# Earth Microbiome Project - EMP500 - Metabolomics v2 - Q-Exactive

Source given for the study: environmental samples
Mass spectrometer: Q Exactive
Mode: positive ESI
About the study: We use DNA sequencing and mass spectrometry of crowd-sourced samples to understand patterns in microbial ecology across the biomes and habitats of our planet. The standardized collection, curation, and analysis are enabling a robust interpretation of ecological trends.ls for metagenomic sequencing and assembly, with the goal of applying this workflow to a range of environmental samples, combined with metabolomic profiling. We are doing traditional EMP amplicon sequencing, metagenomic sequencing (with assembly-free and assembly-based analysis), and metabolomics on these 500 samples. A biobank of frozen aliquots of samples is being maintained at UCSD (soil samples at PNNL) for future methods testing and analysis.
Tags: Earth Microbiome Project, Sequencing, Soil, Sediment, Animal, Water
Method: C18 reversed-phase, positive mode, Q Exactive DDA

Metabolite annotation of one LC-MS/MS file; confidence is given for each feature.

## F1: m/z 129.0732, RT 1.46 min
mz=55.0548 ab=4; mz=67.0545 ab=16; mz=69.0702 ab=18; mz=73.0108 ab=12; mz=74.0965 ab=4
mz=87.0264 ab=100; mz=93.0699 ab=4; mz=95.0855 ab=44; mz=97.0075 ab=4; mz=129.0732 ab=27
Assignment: Composition C7H13S+; not identified further. Estimated probability 1.00.
Peaks: 55.0548 = C4H7+ loss of C3H6S | 67.0545 = C5H7+ loss of C2H6S | 69.0702 = C5H9+ loss of C2H4S | 73.0108 = C3H5S+ loss of C4H8 | 87.0264 = C4H7S+ loss of C3H6 | 93.0699 = C7H9+ loss of H4S | 95.0855 = C7H11+ loss of H2S | 129.0732 = C7H13S+ (precursor)

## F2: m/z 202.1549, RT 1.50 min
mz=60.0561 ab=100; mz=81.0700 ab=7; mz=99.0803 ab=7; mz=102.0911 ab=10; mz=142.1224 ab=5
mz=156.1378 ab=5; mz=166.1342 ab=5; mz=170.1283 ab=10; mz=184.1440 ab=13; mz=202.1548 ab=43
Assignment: Ion C9H20N3O2+, likely [M+H]+ of C9H19N3O2; structure open. Estimated probability 0.86.
Peaks: 81.0700 = C6H9+ | 99.0803 = C6H11O+ | 102.0911 = C5H12NO+ | 142.1224 = C8H16NO+ loss of CH4N2O | 166.1342 = C9H16N3+ loss of 2 H2O | 170.1283 = C8H16N3O+ loss of CH4O | 184.1440 = C9H18N3O+ loss of H2O | 202.1548 = C9H20N3O2+ (precursor)

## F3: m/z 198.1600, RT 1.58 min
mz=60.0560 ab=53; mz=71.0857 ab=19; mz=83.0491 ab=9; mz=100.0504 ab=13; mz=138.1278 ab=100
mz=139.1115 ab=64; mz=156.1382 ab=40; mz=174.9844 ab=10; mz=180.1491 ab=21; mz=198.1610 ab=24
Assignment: Composition C10H20N3O+; not identified further. Estimated probability 0.98.
Peaks: 71.0857 = C5H11+ | 83.0491 = C5H7O+ | 100.0504 = C3H6N3O+ loss of C7H14 | 138.1278 = C9H16N+ loss of CH4N2O | 139.1115 = C9H15O+ loss of CH5N3 | 156.1382 = C9H18NO+ loss of CH2N2 | 180.1491 = C10H18N3+ loss of H2O | 198.1610 = C10H20N3O+ (precursor)

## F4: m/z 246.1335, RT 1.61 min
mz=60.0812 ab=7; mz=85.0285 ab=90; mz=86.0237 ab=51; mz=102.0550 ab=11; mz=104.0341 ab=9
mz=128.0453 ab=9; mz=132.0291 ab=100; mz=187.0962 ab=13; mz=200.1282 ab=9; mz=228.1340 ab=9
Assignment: Fragments are those of a acylcarnitine. Mass fits CAR 4:1;O, C11H19NO5, as [M+H]+. The places of the oxygens and of any double bond are not determined.
Peaks: 60.0812 = C3H10N+ | 85.0285 = C4H5O2+ | 86.0237 = C3H4NO2+ | 102.0550 = C4H8NO2+ | 104.0341 = C3H6NO3+ | 132.0291 = C4H6NO4+ | 187.0962 = C9H15O4+ loss of C2H5NO | 200.1282 = C10H18NO3+ loss of CH2O2

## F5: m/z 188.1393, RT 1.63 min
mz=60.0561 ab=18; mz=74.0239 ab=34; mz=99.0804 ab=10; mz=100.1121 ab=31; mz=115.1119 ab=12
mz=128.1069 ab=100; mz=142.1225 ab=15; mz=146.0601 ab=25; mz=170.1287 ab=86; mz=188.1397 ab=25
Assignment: Ion C8H18N3O2+, likely [M+H]+ of C8H17N3O2; structure open. Estimated probability 0.87.
Chance of each structure for C8H17N3O2 [M+H]+: 2-(diaminomethylideneamino)heptanoic acid, CCCCCC(N=C(N)N)C(=O)O 0.19 | 5-(diaminomethylideneamino)-2-ethylpentanoic acid, CCC(CCCN=C(N)N)C(=O)O 0.03 | not listed 0.78
Peaks: 74.0239 = C2H4NO2+ | 99.0804 = C6H11O+ loss of C2H7N3O | 100.1121 = C6H14N+ loss of C2H4N2O2 | 115.1119 = C7H15O+ loss of CH3N3O | 128.1069 = C7H14NO+ loss of CH4N2O | 170.1287 = C8H16N3O+ loss of H2O | 188.1397 = C8H18N3O2+ (precursor)

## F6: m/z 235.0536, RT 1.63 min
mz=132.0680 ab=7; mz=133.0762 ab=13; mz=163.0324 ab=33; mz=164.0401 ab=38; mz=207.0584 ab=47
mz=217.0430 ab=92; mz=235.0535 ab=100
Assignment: Ion C11H11N2O2S+, likely [M+H]+ of C11H10N2O2S; structure open. Estimated probability 0.91.
Peaks: 133.0762 = C8H9N2+ | 163.0324 = C8H7N2S+ loss of C3H4O2 | 164.0401 = C8H8N2S+• | 207.0584 = C10H11N2OS+ loss of CO | 217.0430 = C11H9N2OS+ loss of H2O | 235.0535 = C11H11N2O2S+ (precursor)

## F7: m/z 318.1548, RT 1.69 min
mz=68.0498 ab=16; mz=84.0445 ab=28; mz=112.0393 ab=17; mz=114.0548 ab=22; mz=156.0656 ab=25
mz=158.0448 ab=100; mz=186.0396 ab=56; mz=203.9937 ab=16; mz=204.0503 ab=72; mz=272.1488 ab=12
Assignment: Ion C14H24NO7+, likely [M+H]+ of C14H23NO7; structure open. Likely class: Carboxylic acids and derivatives. Estimated probability 0.97.
Peaks: 68.0498 = C4H6N+ | 84.0445 = C4H6NO+ | 112.0393 = C5H6NO2+ | 114.0548 = C5H8NO2+ | 156.0656 = C7H10NO3+ | 158.0448 = C6H8NO4+ | 186.0396 = C7H8NO5+ | 204.0503 = C7H10NO6+ | 272.1488 = C13H22NO5+ loss of CH2O2

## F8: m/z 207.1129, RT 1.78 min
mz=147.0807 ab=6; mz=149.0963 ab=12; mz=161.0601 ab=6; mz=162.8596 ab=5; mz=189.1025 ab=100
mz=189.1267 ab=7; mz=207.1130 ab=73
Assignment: Ion C11H15N2O2+, likely [M+H]+ of C11H14N2O2; structure open. Estimated probability 0.92.
Peaks: 147.0807 = C10H11O+ loss of CH4N2O | 149.0963 = C10H13O+ loss of CH2N2O | 161.0601 = C10H9O2+ loss of CH6N2 | 189.1025 = C11H13N2O+ loss of H2O | 207.1130 = C11H15N2O2+ (precursor)

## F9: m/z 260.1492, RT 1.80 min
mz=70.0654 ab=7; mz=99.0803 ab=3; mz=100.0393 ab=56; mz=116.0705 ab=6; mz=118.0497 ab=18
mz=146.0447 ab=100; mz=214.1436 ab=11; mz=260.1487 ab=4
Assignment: Ion C12H22NO5+, likely [M+H]+ of C12H21NO5; structure open. Likely class: Carboxylic acids and derivatives. Estimated probability 0.99.
Chance of each structure for C12H21NO5 [M+H]+: CCCCCC(=O)CC(NC(C)C(=O)O)C(=O)O (in silico) 0.20 | not listed 0.80
Peaks: 70.0654 = C4H8N+ | 100.0393 = C4H6NO2+ | 116.0705 = C5H10NO2+ | 118.0497 = C4H8NO3+ | 146.0447 = C5H8NO4+ | 214.1436 = C11H20NO3+ loss of CH2O2 | 260.1487 = C12H22NO5+ (precursor)

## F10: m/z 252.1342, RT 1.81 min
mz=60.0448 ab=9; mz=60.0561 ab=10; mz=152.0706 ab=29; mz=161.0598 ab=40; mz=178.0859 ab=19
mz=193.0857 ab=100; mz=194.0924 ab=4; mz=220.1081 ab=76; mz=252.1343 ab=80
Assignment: Ion C12H18N3O3+, likely [M+H]+ of C12H17N3O3; structure open. Estimated probability 0.92.
Peaks: 60.0448 = C2H6NO+ | 152.0706 = C8H10NO2+ | 161.0598 = C10H9O2+ loss of C2H9N3O | 178.0859 = C10H12NO2+ loss of C2H6N2O | 193.0857 = C11H13O3+ loss of CH5N3 | 194.0924 = C9H12N3O2+ loss of C3H6O | 220.1081 = C11H14N3O2+ loss of CH4O | 252.1343 = C12H18N3O3+ (precursor)

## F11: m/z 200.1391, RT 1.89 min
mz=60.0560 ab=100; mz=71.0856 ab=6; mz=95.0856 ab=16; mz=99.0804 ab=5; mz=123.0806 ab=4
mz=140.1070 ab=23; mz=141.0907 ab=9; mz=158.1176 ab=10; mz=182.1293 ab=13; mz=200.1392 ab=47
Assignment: Composition C9H18N3O2+; not identified further. Estimated probability 1.00.
Peaks: 71.0856 = C5H11+ | 95.0856 = C7H11+ | 99.0804 = C6H11O+ | 123.0806 = C8H11O+ loss of CH7N3O | 140.1070 = C8H14NO+ loss of CH4N2O | 141.0907 = C8H13O2+ loss of CH5N3 | 158.1176 = C8H16NO2+ loss of CH2N2 | 182.1293 = C9H16N3O+ loss of H2O | 200.1392 = C9H18N3O2+ (precursor)

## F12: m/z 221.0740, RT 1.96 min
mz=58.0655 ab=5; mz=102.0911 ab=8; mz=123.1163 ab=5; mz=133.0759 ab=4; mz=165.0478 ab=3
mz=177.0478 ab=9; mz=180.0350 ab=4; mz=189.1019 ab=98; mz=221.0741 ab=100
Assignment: Tentative composition C11H13N2OS+. Estimated probability 0.51.
Peaks: 58.0655 = C3H8N+ | 133.0759 = C8H9N2+ loss of C3H4OS | 177.0478 = C9H9N2S+ loss of C2H4O | 189.1019 = C11H13N2O+ loss of S | 221.0741 = C11H13N2OS+ (precursor)
